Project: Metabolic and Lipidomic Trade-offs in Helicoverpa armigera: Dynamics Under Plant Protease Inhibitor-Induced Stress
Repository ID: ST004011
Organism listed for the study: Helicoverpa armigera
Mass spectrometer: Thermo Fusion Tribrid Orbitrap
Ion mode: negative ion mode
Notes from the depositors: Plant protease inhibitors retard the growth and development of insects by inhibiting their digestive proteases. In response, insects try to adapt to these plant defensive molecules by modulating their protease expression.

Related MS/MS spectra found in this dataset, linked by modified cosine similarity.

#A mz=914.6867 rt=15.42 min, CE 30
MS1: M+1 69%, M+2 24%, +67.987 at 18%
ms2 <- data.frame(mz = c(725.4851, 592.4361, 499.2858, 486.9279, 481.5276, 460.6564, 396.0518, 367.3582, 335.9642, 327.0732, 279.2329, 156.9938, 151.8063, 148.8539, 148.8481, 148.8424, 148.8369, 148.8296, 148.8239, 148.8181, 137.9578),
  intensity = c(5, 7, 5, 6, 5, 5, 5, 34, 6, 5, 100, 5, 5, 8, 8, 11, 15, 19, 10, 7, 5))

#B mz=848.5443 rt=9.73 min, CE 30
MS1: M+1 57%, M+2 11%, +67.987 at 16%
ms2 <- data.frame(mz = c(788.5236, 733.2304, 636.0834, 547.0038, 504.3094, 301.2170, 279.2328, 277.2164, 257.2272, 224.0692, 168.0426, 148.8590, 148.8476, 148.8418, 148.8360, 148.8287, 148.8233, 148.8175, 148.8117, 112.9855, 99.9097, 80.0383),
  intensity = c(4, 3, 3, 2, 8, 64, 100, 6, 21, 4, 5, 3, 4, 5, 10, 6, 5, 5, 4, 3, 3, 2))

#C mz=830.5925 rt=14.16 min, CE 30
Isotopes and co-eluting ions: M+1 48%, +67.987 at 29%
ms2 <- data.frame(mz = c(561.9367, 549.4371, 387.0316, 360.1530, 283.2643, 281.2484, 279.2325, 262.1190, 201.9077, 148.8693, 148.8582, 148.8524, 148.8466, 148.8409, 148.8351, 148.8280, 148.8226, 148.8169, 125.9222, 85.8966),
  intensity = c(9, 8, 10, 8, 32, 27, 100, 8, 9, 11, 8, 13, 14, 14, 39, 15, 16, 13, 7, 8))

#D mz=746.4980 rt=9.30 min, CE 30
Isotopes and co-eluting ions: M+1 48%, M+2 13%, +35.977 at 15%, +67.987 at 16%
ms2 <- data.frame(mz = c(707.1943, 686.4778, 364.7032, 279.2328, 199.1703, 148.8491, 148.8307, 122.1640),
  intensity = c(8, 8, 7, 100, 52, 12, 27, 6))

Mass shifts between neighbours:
D to B: +102.0463, +C8H6
D to C: +84.0945, +C6H12
D to A: +168.1887, +C12H24

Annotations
B: Lipid: PC 18:2_20:5 (C46H78NO8P, [M+HCOO]-).
D: [M+HCOO]- of PC 12:0_18:2, C38H72NO8P (rule-based lipid annotation).
C: Peaks explained: 283.2643 C18H35O2-, 281.2484 C18H33O2-, 279.2325 C18H31O2-. Likely formula C44H84NO8P ([M+HCOO]-, ion C45H85NO10P-). Class: Glycerophospholipids.
A: Ion formula C51H97NO10P-; adduct and structure open. Class: Glycerophospholipids.
